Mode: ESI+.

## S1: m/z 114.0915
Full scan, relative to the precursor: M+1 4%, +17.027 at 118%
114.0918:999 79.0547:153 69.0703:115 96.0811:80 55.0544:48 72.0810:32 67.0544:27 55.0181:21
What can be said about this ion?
Ion formula C6H12NO+; adduct and structure open. Elutes at 49 s. Collision energy 35.
Fragment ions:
- 55.0181 C3H3O+
- 55.0544 C4H7+
- 67.0544 C5H7+
- 69.0703 C5H9+
- 72.0810 C4H10N+
- 79.0547 C6H7+
- 96.0811 C6H10N+
- 114.0918 C6H12NO+ (precursor)

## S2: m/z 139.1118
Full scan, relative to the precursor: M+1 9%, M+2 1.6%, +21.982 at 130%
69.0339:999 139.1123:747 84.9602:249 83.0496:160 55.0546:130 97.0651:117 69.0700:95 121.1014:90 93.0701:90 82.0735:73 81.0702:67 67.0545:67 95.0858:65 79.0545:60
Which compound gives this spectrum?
C9H15O+; most likely C9H14O as [M+H]+. No structure assigned. Likely class: Organooxygen compounds. Elutes at 50 s. Collision energy 35.
Fragment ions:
- 55.0546 C4H7+
- 67.0545 C5H7+
- 69.0339 C4H5O+
- 69.0700 C5H9+
- 79.0545 C6H7+
- 81.0702 C6H9+
- 83.0496 C5H7O+
- 93.0701 C7H9+
- 95.0858 C7H11+
- 97.0651 C6H9O+
- 121.1014 C9H13+
- 139.1123 C9H15O+ (precursor)
Structure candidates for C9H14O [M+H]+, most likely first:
- Isophorone, CC1=CC(=O)CC(C)(C)C1 49%
- 3,4,5-trimethylcyclohex-2-en-1-one, CC1=CC(=O)CC(C)C1C 9%
- 3,5-dimethylcyclohept-2-en-1-one, CC1=CC(=O)CCC(C)C1 5%
- 5-ethyl-3-methylcyclohex-2-en-1-one, CCC1CC(=O)C=C(C)C1 5%
- other 32%

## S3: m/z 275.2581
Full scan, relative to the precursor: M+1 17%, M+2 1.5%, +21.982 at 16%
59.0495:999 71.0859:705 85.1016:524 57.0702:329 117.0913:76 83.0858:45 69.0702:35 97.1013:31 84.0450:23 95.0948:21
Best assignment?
C16H35O3+; most likely C16H34O3 as [M+H]+. No structure assigned. Elutes at 52 s. Collision energy 35.
Fragment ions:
- 57.0702 C4H9+
- 59.0495 C3H7O+
- 71.0859 C5H11+
- 83.0858 C6H11+
- 85.1016 C6H13+
- 117.0913 C6H13O2+
Structure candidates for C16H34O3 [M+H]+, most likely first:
- 1-(1-decoxypropan-2-yloxy)propan-2-ol, CCCCCCCCCCOCC(C)OCC(C)O 11%
- CC(C)CCCC(C)CCOCC(C)OCC(C)O (in silico) 8%
- other 81%

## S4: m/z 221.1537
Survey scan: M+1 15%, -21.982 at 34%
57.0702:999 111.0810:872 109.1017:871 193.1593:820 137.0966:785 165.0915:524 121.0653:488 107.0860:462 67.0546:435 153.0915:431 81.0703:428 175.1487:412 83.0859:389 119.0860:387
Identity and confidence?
Ion formula C14H21O2+; adduct and structure open. Elutes at 53 s. Collision energy 35.
Fragment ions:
- 57.0702 C4H9+
- 67.0546 C5H7+
- 81.0703 C6H9+
- 83.0859 C6H11+
- 107.0860 C8H11+
- 109.1017 C8H13+
- 111.0810 C7H11O+
- 119.0860 C9H11+
- 121.0653 C8H9O+
- 137.0966 C9H13O+
- 153.0915 C9H13O2+
- 165.0915 C10H13O2+
- 175.1487 C13H19+
- 193.1593 C13H21O+

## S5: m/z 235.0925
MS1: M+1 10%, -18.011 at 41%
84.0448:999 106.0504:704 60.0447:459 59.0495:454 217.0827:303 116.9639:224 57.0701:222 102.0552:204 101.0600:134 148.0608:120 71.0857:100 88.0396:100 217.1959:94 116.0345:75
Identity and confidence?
C8H15N2O6+; most likely C8H14N2O6 as [M+H]+. No structure assigned. Likely class: Carboxylic acids and derivatives. Elutes at 53 s. Collision energy 35.
Fragment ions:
- 57.0701 C4H9+
- 59.0495 C3H7O+
- 60.0447 C2H6NO+
- 71.0857 C5H11+
- 84.0448 C4H6NO+
- 88.0396 C3H6NO2+
- 101.0600 C5H9O2+
- 102.0552 C4H8NO2+
- 106.0504 C3H8NO3+
- 116.0345 C4H6NO3+
- 148.0608 C5H10NO4+
- 217.0827 C8H13N2O5+
Structure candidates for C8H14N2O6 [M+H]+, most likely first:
- H-glu-ser-oh, NC(CCC(=O)O)C(=O)NC(CO)C(=O)O 28%
- NC(CCC(=O)NC(CO)C(=O)O)C(=O)O 4%
- other 68%

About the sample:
Organism: Vibrio cholerae
Acquired on: Thermo Fusion Orbitrap
Study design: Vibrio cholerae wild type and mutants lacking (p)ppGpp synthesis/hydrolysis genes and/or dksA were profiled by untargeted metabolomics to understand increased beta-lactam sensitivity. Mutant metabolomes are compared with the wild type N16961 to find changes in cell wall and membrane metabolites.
Material: bacterial cells
Strain: N16961 background
Method: rp pos
This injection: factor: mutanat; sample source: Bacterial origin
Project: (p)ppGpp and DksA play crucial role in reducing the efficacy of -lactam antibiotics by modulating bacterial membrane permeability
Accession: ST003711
